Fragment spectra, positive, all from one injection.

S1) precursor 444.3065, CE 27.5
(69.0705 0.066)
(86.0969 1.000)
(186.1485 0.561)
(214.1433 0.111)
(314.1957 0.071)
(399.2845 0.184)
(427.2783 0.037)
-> C22H42N3O6+; most likely C22H38N2O6 as [M+NH4]+. No structure assigned. Class: Peptidomimetics. (p = 0.99).
Peaks:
399.2845 = C21H39N2O5+ (CH3NO lost)
314.1957 = C16H28NO5+
214.1433 = C11H20NO3+
186.1485 = C10H20NO2+
86.0969 = C5H12N+
69.0705 = C5H9+
Structure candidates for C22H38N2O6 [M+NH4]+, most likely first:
0.34 Angolide, CCC(C)C1N=C(O)C(C(C)C)OC(=O)C(C(C)CC)N=C(O)C(C(C)C)OC1=O
0.12 CC(C)C1OC(=O)C(C(C)C)N(C)C(=O)C(C(C)C)OC(=O)C(C(C)C)N(C)C1=O
0.54 something else

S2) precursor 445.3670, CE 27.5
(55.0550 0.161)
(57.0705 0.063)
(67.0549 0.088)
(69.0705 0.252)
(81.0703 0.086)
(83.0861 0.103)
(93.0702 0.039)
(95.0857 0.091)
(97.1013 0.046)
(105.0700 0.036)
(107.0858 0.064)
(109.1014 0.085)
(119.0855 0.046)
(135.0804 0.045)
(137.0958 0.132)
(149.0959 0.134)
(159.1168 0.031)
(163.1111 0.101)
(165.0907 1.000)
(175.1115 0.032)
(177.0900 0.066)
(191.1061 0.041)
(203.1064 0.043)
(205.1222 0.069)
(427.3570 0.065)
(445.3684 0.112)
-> Level 3: related to the [M+H]+ ion of alpha-TOCHOPHERYL ACETATE, CC(=O)Oc1c(C)c(C)c2c(c1C)CCC(C)(CCCC(C)CCCC(C)CCCC(C)C)O2, with -C2H4 (-28.0313 Da). Likely C29H48O3, observed as [M+H]+. Reads as C2H4 fewer (chain two carbons shorter). Treat the relationship as a lead only.
Peaks:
445.3684 = C29H49O3+ (precursor)
165.0907 = C10H13O2+
149.0959 = C10H13O+
137.0958 = C9H13O+
135.0804 = C9H11O+
119.0855 = C9H11+
109.1014 = C8H13+
107.0858 = C8H11+
105.0700 = C8H9+
97.1013 = C7H13+
95.0857 = C7H11+
93.0702 = C7H9+
83.0861 = C6H11+
81.0703 = C6H9+
69.0705 = C5H9+
67.0549 = C5H7+
57.0705 = C4H9+
55.0550 = C4H7+

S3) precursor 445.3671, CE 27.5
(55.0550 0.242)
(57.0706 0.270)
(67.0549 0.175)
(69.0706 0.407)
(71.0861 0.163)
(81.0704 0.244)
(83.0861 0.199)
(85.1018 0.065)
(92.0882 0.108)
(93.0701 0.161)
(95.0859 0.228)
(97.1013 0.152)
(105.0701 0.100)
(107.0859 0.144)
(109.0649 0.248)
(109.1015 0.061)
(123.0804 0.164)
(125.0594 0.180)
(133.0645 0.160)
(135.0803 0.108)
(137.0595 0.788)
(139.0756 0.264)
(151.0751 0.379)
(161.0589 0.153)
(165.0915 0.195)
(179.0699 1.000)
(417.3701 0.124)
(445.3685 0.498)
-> The ion is C29H49O3+. Class: Prenol lipids. (p = 0.96).
Peaks:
445.3685 = C29H49O3+ (precursor)
179.0699 = C10H11O3+
165.0915 = C10H13O2+
151.0751 = C9H11O2+
139.0756 = C8H11O2+
137.0595 = C8H9O2+
135.0803 = C9H11O+
133.0645 = C9H9O+
125.0594 = C7H9O2+
123.0804 = C8H11O+
109.1015 = C8H13+
109.0649 = C7H9O+
107.0859 = C8H11+
105.0701 = C8H9+
97.1013 = C7H13+
95.0859 = C7H11+
93.0701 = C7H9+
85.1018 = C6H13+
83.0861 = C6H11+
81.0704 = C6H9+
71.0861 = C5H11+
69.0706 = C5H9+
67.0549 = C5H7+
57.0706 = C4H9+
55.0550 = C4H7+

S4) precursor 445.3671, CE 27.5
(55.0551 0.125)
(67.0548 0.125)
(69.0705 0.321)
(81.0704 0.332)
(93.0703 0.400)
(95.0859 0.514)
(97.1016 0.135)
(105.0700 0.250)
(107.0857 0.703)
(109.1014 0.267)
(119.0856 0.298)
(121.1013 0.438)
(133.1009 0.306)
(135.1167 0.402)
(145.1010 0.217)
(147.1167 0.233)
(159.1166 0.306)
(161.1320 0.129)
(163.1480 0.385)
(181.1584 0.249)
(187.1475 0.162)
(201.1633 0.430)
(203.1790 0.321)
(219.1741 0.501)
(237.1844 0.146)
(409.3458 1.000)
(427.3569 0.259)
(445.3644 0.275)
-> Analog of Allobetulin (CC1(C)CCC23CCC4(C)C(CCC5C6(C)CCC(O)C(C)(C)C6CCC54C)C2C1OC3); mass difference +1.9793, +O -CH2. Ion C29H49O3+, neutral C29H48O3. Treat the relationship as a lead only.
Peaks:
445.3644 = C29H49O3+ (precursor)
427.3569 = C29H47O2+ (H2O lost)
409.3458 = C29H45O+ (2 H2O lost)
237.1844 = C15H25O2+
219.1741 = C15H23O+
203.1790 = C15H23+
201.1633 = C15H21+
187.1475 = C14H19+
163.1480 = C12H19+
161.1320 = C12H17+
159.1166 = C12H15+
147.1167 = C11H15+
145.1010 = C11H13+
135.1167 = C10H15+
133.1009 = C10H13+
121.1013 = C9H13+
119.0856 = C9H11+
109.1014 = C8H13+
107.0857 = C8H11+
105.0700 = C8H9+
97.1016 = C7H13+
95.0859 = C7H11+
93.0703 = C7H9+
81.0704 = C6H9+
69.0705 = C5H9+
67.0548 = C5H7+
55.0551 = C4H7+

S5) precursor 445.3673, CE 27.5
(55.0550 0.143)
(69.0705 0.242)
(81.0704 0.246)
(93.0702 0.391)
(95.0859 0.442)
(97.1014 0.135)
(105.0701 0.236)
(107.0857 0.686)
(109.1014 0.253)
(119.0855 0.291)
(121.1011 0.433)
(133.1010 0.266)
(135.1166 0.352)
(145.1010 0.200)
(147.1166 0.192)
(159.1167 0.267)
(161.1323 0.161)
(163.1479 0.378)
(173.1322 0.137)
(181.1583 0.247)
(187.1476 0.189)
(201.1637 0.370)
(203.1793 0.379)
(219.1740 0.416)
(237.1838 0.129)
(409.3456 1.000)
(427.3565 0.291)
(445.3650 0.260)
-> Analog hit: Allobetulin | CC1(C)CCC23CCC4(C)C(CCC5C6(C)CCC(O)C(C)(C)C6CCC54C)C2C1OC3 | [M+H]+ | delta +1.9793 | +O -CH2. Likely C29H48O3, observed as [M+H]+. The scaffold is a hypothesis.
Peaks:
445.3650 = C29H49O3+ (precursor)
427.3565 = C29H47O2+ (H2O lost)
409.3456 = C29H45O+ (2 H2O lost)
219.1740 = C15H23O+
203.1793 = C15H23+
201.1637 = C15H21+
187.1476 = C14H19+
173.1322 = C13H17+
163.1479 = C12H19+
161.1323 = C12H17+
159.1167 = C12H15+
147.1166 = C11H15+
145.1010 = C11H13+
135.1166 = C10H15+
133.1010 = C10H13+
121.1011 = C9H13+
119.0855 = C9H11+
109.1014 = C8H13+
107.0857 = C8H11+
105.0701 = C8H9+
97.1014 = C7H13+
95.0859 = C7H11+
93.0702 = C7H9+
81.0704 = C6H9+
69.0705 = C5H9+
55.0550 = C4H7+

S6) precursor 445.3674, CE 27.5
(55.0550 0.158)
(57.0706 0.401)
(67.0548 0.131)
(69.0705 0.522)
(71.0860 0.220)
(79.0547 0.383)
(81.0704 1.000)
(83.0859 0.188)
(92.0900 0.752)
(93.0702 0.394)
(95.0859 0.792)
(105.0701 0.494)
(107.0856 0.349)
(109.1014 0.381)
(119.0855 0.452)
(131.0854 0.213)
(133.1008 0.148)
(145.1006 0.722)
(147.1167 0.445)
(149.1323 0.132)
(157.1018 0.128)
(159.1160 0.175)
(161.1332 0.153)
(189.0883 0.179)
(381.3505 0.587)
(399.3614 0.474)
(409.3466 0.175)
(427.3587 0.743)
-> The ion is C29H49O3+. (p = 1.00).
Peaks:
427.3587 = C29H47O2+ (H2O lost)
409.3466 = C29H45O+ (2 H2O lost)
399.3614 = C28H47O+ (CH2O2 lost)
161.1332 = C12H17+
157.1018 = C12H13+
149.1323 = C11H17+
147.1167 = C11H15+
145.1006 = C11H13+
133.1008 = C10H13+
131.0854 = C10H11+
119.0855 = C9H11+
109.1014 = C8H13+
107.0856 = C8H11+
105.0701 = C8H9+
95.0859 = C7H11+
93.0702 = C7H9+
83.0859 = C6H11+
81.0704 = C6H9+
79.0547 = C6H7+
71.0860 = C5H11+
69.0705 = C5H9+
67.0548 = C5H7+
57.0706 = C4H9+
55.0550 = C4H7+

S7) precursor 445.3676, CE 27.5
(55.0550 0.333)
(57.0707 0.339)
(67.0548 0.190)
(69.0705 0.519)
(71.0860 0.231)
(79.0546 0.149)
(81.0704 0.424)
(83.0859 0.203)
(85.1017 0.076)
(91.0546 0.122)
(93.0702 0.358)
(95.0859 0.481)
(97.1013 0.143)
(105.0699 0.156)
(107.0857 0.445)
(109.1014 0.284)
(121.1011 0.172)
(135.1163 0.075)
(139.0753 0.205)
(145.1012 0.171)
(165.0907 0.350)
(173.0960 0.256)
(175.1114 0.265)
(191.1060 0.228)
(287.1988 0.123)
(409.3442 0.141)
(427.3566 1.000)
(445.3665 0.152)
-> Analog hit: Ergosterol peroxide | CC(C)C(C)C=CC(C)C1CCC2C1(C)CCC1C23C=CC2(CC(O)CCC12C)OO3 | [M+H]+ | delta +16.0313 | +CH4. So [M+H]+ of C29H48O3. Treat the relationship as a lead only.
Peaks:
445.3665 = C29H49O3+ (precursor)
427.3566 = C29H47O2+ (H2O lost)
191.1060 = C12H15O2+
175.1114 = C12H15O+
173.0960 = C12H13O+
145.1012 = C11H13+
135.1163 = C10H15+
121.1011 = C9H13+
109.1014 = C8H13+
107.0857 = C8H11+
105.0699 = C8H9+
97.1013 = C7H13+
95.0859 = C7H11+
93.0702 = C7H9+
85.1017 = C6H13+
83.0859 = C6H11+
81.0704 = C6H9+
79.0546 = C6H7+
71.0860 = C5H11+
69.0705 = C5H9+
67.0548 = C5H7+
57.0707 = C4H9+
55.0550 = C4H7+

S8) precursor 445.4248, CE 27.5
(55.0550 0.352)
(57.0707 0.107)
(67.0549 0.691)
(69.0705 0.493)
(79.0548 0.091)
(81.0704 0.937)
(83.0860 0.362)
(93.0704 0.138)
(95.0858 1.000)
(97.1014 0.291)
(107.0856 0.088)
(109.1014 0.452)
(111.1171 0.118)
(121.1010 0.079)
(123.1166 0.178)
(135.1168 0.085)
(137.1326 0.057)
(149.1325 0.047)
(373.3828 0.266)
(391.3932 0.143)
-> C27H57O4+; most likely C27H56O4 as [M+H]+. No structure assigned. Class: Fatty Acyls. (p = 0.95).
Peaks:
391.3932 = C27H51O+ (3 H2O lost)
373.3828 = C27H49+ (H8O4 lost)
149.1325 = C11H17+
137.1326 = C10H17+
135.1168 = C10H15+
123.1166 = C9H15+
121.1010 = C9H13+
111.1171 = C8H15+
109.1014 = C8H13+
107.0856 = C8H11+
97.1014 = C7H13+
95.0858 = C7H11+
93.0704 = C7H9+
83.0860 = C6H11+
81.0704 = C6H9+
79.0548 = C6H7+
69.0705 = C5H9+
67.0549 = C5H7+
57.0707 = C4H9+
55.0550 = C4H7+

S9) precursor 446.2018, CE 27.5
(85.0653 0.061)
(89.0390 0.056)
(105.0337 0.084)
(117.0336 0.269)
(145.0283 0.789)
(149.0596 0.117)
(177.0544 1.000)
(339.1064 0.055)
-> C20H32NO10+; most likely C20H28O10 as [M+NH4]+. No structure assigned. (p = 0.99).
Peaks:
177.0544 = C10H9O3+
149.0596 = C9H9O2+
145.0283 = C9H5O2+
117.0336 = C8H5O+
105.0337 = C7H5O+
89.0390 = C7H5+
85.0653 = C5H9O+
Structure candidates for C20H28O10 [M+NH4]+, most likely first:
0.11 COc1cc(C=CC(=O)OCC2OC(OC(C)C(C)O)C(O)C(O)C2O)ccc1O (in silico)
0.89 something else

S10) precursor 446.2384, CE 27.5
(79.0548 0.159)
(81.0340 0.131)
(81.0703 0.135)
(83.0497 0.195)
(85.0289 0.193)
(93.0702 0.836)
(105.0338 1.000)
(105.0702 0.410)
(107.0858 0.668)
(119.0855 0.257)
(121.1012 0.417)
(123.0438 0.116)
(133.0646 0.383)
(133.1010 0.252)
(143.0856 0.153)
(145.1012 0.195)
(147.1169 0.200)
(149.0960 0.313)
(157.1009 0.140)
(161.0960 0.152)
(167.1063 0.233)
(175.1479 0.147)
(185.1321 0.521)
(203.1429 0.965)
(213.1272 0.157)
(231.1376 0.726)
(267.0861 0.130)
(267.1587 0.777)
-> C21H36NO9+; most likely C21H32O9 as [M+NH4]+. No structure assigned. Class: Prenol lipids. (p = 0.97).
Peaks:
267.1587 = C15H23O4+
231.1376 = C15H19O2+
213.1272 = C15H17O+
203.1429 = C14H19O+
185.1321 = C14H17+
175.1479 = C13H19+
167.1063 = C10H15O2+
161.0960 = C11H13O+
157.1009 = C12H13+
149.0960 = C10H13O+
147.1169 = C11H15+
145.1012 = C11H13+
143.0856 = C11H11+
133.1010 = C10H13+
133.0646 = C9H9O+
123.0438 = C7H7O2+
121.1012 = C9H13+
119.0855 = C9H11+
107.0858 = C8H11+
105.0702 = C8H9+
105.0338 = C7H5O+
93.0702 = C7H9+
85.0289 = C4H5O2+
83.0497 = C5H7O+
81.0703 = C6H9+
81.0340 = C5H5O+
79.0548 = C6H7+

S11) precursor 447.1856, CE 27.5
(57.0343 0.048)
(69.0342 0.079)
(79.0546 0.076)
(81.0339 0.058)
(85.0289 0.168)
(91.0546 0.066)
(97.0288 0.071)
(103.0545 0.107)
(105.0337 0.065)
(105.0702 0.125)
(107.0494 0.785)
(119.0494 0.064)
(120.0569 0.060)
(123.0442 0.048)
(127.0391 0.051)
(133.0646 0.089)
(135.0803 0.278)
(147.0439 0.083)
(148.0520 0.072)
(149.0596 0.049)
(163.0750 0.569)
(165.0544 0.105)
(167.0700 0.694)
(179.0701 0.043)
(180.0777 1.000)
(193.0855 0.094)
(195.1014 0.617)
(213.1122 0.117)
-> C20H31O11+; most likely C20H30O11 as [M+H]+. No structure assigned. (p = 0.99).
Peaks:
213.1122 = C11H17O4+
195.1014 = C11H15O3+
193.0855 = C11H13O3+
180.0777 = C10H12O3+•
179.0701 = C10H11O3+
167.0700 = C9H11O3+
165.0544 = C9H9O3+
163.0750 = C10H11O2+
149.0596 = C9H9O2+
147.0439 = C9H7O2+
135.0803 = C9H11O+
133.0646 = C9H9O+
127.0391 = C6H7O3+
123.0442 = C7H7O2+
119.0494 = C8H7O+
107.0494 = C7H7O+
105.0702 = C8H9+
105.0337 = C7H5O+
103.0545 = C8H7+
97.0288 = C5H5O2+
91.0546 = C7H7+
85.0289 = C4H5O2+
81.0339 = C5H5O+
79.0546 = C6H7+
69.0342 = C4H5O+
57.0343 = C3H5O+

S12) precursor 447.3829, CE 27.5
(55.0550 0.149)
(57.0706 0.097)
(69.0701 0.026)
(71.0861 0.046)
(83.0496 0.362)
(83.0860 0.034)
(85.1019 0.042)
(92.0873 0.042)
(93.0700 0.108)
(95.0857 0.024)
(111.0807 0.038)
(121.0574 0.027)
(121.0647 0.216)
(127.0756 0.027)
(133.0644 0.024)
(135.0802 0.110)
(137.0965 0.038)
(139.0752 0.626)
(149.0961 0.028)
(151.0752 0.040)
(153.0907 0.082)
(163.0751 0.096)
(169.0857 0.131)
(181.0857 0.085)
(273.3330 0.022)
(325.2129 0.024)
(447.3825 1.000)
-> C29H51O3+; most likely C29H50O3 as [M+H]+. No structure assigned. (p = 0.84).
Peaks:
447.3825 = C29H51O3+ (precursor)
181.0857 = C10H13O3+
169.0857 = C9H13O3+
163.0751 = C10H11O2+
153.0907 = C9H13O2+
151.0752 = C9H11O2+
149.0961 = C10H13O+
139.0752 = C8H11O2+
137.0965 = C9H13O+
135.0802 = C9H11O+
127.0756 = C7H11O2+
121.0647 = C8H9O+
111.0807 = C7H11O+
93.0700 = C7H9+
85.1019 = C6H13+
83.0860 = C6H11+
83.0496 = C5H7O+
71.0861 = C5H11+
69.0701 = C5H9+
57.0706 = C4H9+
55.0550 = C4H7+
Structure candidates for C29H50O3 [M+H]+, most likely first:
0.11 CC1=C(C)C(=O)C2(CCC(C)CCCC(C)CCCC(C)CCCC(C)C)OC2(C)C1=O
0.08 Tocopherylquinone, CC1=C(C)C(=O)C(CCC(C)(O)CCCC(C)CCCC(C)CCCC(C)C)=C(C)C1=O
0.05 CC1=C(C)C2=C(CCC(C)(CCCC(C)CCCC(C)CCCC(C)C)O2)C(C)(O)C1=O
0.76 something else

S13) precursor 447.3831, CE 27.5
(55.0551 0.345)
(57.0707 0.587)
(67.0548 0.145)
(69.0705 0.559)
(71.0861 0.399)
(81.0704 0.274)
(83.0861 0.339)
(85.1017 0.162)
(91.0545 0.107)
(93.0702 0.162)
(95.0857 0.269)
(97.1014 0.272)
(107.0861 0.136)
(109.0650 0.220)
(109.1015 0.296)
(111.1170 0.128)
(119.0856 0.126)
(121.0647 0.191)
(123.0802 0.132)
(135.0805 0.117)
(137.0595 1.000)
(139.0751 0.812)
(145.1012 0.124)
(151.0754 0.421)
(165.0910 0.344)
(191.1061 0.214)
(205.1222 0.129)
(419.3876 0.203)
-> The ion is C29H51O3+. (p = 0.96).
Peaks:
419.3876 = C28H51O2+ (CO lost)
205.1222 = C13H17O2+
191.1061 = C12H15O2+
165.0910 = C10H13O2+
151.0754 = C9H11O2+
145.1012 = C11H13+
139.0751 = C8H11O2+
137.0595 = C8H9O2+
135.0805 = C9H11O+
123.0802 = C8H11O+
121.0647 = C8H9O+
119.0856 = C9H11+
111.1170 = C8H15+
109.1015 = C8H13+
109.0650 = C7H9O+
107.0861 = C8H11+
97.1014 = C7H13+
95.0857 = C7H11+
93.0702 = C7H9+
91.0545 = C7H7+
85.1017 = C6H13+
83.0861 = C6H11+
81.0704 = C6H9+
71.0861 = C5H11+
69.0705 = C5H9+
67.0548 = C5H7+
57.0707 = C4H9+
55.0551 = C4H7+
Structure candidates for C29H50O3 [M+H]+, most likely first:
0.18 CC1=C(C)C(=O)C2(CCC(C)CCCC(C)CCCC(C)CCCC(C)C)OC2(C)C1=O
0.16 Tocopherylquinone, CC1=C(C)C(=O)C(CCC(C)(O)CCCC(C)CCCC(C)CCCC(C)C)=C(C)C1=O
0.06 CC1=C(C)C2=C(CCC(C)(CCCC(C)CCCC(C)CCCC(C)C)O2)C(C)(O)C1=O
0.60 something else

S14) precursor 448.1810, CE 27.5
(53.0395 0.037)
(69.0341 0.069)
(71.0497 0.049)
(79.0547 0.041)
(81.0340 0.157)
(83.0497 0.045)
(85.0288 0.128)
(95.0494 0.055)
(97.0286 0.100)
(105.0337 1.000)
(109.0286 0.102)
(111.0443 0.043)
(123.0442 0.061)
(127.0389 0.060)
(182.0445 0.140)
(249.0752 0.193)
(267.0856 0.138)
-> Formula C19H26O11, ion [M+NH4]+. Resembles 1,5-anhydro-2-O-(6-O-benzoyl-alpha-L-galactopyranosyl)-D-glucitol (O=C(OCC1OC(OC2COC(CO)C(O)C2O)C(O)C(O)C1O)c1ccccc1) but not peak for peak; possibly an isomer. Belongs to Organic oxygen compounds / Organooxygen compounds.
Peaks:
267.0856 = C13H15O6+
127.0389 = C6H7O3+
123.0442 = C7H7O2+
109.0286 = C6H5O2+
105.0337 = C7H5O+
97.0286 = C5H5O2+
95.0494 = C6H7O+
85.0288 = C4H5O2+
81.0340 = C5H5O+
69.0341 = C4H5O+

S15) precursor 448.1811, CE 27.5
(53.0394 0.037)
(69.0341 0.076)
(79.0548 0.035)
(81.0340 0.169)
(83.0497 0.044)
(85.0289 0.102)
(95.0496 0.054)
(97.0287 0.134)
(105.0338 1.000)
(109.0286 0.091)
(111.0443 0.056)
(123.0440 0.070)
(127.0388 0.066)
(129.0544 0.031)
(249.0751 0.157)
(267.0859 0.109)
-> [M+NH4]+ of C19H26O11. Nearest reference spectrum 1,5-anhydro-2-O-(6-O-benzoyl-alpha-L-galactopyranosyl)-D-glucitol, O=C(OCC1OC(OC2COC(CO)C(O)C2O)C(O)C(O)C1O)c1ccccc1; the fit is partial, so an isomer is as likely. Class: Organic oxygen compounds > Organooxygen compounds.
Peaks:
267.0859 = C13H15O6+
127.0388 = C6H7O3+
123.0440 = C7H7O2+
109.0286 = C6H5O2+
105.0338 = C7H5O+
97.0287 = C5H5O2+
95.0496 = C6H7O+
85.0289 = C4H5O2+
81.0340 = C5H5O+
69.0341 = C4H5O+

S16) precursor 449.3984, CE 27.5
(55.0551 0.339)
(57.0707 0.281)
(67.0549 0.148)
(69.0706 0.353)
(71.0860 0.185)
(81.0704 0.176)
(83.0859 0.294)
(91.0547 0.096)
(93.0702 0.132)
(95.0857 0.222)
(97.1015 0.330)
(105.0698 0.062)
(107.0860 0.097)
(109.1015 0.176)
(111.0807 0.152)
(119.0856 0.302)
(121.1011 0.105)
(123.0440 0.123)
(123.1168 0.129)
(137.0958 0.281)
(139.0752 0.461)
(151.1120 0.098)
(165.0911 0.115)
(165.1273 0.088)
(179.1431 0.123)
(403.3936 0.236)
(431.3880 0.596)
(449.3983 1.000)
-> The ion is C29H53O3+. (p = 0.91).
Peaks:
449.3983 = C29H53O3+ (precursor)
431.3880 = C29H51O2+ (H2O lost)
403.3936 = C28H51O+ (CH2O2 lost)
179.1431 = C12H19O+
165.1273 = C11H17O+
165.0911 = C10H13O2+
151.1120 = C10H15O+
139.0752 = C8H11O2+
137.0958 = C9H13O+
123.1168 = C9H15+
123.0440 = C7H7O2+
121.1011 = C9H13+
119.0856 = C9H11+
111.0807 = C7H11O+
109.1015 = C8H13+
107.0860 = C8H11+
105.0698 = C8H9+
97.1015 = C7H13+
95.0857 = C7H11+
93.0702 = C7H9+
91.0547 = C7H7+
83.0859 = C6H11+
81.0704 = C6H9+
71.0860 = C5H11+
69.0706 = C5H9+
67.0549 = C5H7+
57.0707 = C4H9+
55.0551 = C4H7+

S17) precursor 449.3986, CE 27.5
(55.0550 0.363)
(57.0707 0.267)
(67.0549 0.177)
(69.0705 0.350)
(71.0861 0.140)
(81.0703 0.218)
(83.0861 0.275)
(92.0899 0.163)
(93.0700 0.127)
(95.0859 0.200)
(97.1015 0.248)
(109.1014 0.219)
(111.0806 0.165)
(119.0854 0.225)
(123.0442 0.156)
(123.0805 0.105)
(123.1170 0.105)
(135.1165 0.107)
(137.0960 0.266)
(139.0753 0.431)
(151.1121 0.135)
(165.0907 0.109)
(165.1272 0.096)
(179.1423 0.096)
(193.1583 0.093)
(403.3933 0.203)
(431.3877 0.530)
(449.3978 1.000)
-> The ion is C29H53O3+. (p = 0.91).
Peaks:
449.3978 = C29H53O3+ (precursor)
431.3877 = C29H51O2+ (H2O lost)
403.3933 = C28H51O+ (CH2O2 lost)
193.1583 = C13H21O+
179.1423 = C12H19O+
165.1272 = C11H17O+
165.0907 = C10H13O2+
151.1121 = C10H15O+
139.0753 = C8H11O2+
137.0960 = C9H13O+
135.1165 = C10H15+
123.1170 = C9H15+
123.0805 = C8H11O+
123.0442 = C7H7O2+
119.0854 = C9H11+
111.0806 = C7H11O+
109.1014 = C8H13+
97.1015 = C7H13+
95.0859 = C7H11+
93.0700 = C7H9+
83.0861 = C6H11+
81.0703 = C6H9+
71.0861 = C5H11+
69.0705 = C5H9+
67.0549 = C5H7+
57.0707 = C4H9+
55.0550 = C4H7+

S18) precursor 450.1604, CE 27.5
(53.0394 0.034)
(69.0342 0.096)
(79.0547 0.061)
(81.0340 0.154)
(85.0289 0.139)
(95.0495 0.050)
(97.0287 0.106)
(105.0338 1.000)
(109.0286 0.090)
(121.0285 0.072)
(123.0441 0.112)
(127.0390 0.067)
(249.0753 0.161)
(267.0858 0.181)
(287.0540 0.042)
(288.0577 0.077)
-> C18H28NO12+; most likely C18H24O12 as [M+NH4]+. No structure assigned. (p = 0.98).
Peaks:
267.0858 = C13H15O6+
127.0390 = C6H7O3+
123.0441 = C7H7O2+
121.0285 = C7H5O2+
109.0286 = C6H5O2+
105.0338 = C7H5O+
97.0287 = C5H5O2+
95.0495 = C6H7O+
85.0289 = C4H5O2+
81.0340 = C5H5O+
79.0547 = C6H7+
69.0342 = C4H5O+

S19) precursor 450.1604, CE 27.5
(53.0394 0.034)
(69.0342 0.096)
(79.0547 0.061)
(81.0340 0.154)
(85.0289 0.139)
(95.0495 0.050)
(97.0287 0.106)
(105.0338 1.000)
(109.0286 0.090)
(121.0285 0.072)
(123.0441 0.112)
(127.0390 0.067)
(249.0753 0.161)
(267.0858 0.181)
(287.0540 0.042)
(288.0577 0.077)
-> C18H28NO12+; most likely C18H24O12 as [M+NH4]+. No structure assigned. (p = 0.98).
Peaks:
267.0858 = C13H15O6+
127.0390 = C6H7O3+
123.0441 = C7H7O2+
121.0285 = C7H5O2+
109.0286 = C6H5O2+
105.0338 = C7H5O+
97.0287 = C5H5O2+
95.0495 = C6H7O+
85.0289 = C4H5O2+
81.0340 = C5H5O+
79.0547 = C6H7+
69.0342 = C4H5O+

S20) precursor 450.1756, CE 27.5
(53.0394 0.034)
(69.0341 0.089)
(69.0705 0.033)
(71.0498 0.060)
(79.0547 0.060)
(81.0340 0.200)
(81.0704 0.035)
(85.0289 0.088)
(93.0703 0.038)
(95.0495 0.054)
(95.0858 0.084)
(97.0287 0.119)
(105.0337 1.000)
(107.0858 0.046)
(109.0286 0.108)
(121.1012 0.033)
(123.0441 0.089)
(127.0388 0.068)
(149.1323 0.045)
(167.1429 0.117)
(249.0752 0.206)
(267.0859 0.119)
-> C22H28NO9+; most likely C22H24O9 as [M+NH4]+. No structure assigned. (p = 0.96).
Peaks:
267.0859 = C13H15O6+
249.0752 = C13H13O5+
167.1429 = C11H19O+
149.1323 = C11H17+
127.0388 = C6H7O3+
123.0441 = C7H7O2+
109.0286 = C6H5O2+
107.0858 = C8H11+
105.0337 = C7H5O+
97.0287 = C5H5O2+
95.0858 = C7H11+
95.0495 = C6H7O+
85.0289 = C4H5O2+
81.0340 = C5H5O+
79.0547 = C6H7+
71.0498 = C4H7O+
69.0341 = C4H5O+

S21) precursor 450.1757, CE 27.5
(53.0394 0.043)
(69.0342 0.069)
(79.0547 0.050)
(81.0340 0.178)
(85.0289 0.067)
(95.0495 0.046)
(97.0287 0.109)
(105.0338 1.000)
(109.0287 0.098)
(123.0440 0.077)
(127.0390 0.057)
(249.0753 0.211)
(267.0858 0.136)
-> C22H28NO9+; most likely C22H24O9 as [M+NH4]+. No structure assigned. (p = 0.99).
Peaks:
267.0858 = C13H15O6+
249.0753 = C13H13O5+
127.0390 = C6H7O3+
123.0440 = C7H7O2+
109.0287 = C6H5O2+
105.0338 = C7H5O+
97.0287 = C5H5O2+
95.0495 = C6H7O+
85.0289 = C4H5O2+
81.0340 = C5H5O+
79.0547 = C6H7+
69.0342 = C4H5O+
53.0394 = C4H5+

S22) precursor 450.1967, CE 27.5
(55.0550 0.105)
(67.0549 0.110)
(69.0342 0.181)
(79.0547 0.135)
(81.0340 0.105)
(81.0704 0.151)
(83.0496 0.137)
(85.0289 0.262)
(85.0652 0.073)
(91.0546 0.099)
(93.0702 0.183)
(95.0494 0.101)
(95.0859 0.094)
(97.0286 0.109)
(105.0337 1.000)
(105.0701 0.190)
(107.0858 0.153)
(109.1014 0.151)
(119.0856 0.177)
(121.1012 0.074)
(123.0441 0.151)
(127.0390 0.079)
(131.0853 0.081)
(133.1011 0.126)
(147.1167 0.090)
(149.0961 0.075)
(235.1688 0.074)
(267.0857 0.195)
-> Tentative composition C19H32NO11+. (p = 0.61).
Peaks:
235.1688 = C15H23O2+
149.0961 = C10H13O+
147.1167 = C11H15+
133.1011 = C10H13+
131.0853 = C10H11+
127.0390 = C6H7O3+
123.0441 = C7H7O2+
121.1012 = C9H13+
119.0856 = C9H11+
109.1014 = C8H13+
107.0858 = C8H11+
105.0701 = C8H9+
105.0337 = C7H5O+
97.0286 = C5H5O2+
95.0859 = C7H11+
95.0494 = C6H7O+
93.0702 = C7H9+
91.0546 = C7H7+
85.0652 = C5H9O+
85.0289 = C4H5O2+
83.0496 = C5H7O+
81.0704 = C6H9+
81.0340 = C5H5O+
79.0547 = C6H7+
69.0342 = C4H5O+
67.0549 = C5H7+
55.0550 = C4H7+

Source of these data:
Study organism: Prunus persica
MS platform: Q Exactive
Title: Reference metabolome of Prunus persica, several tissues, redundant spectra removed
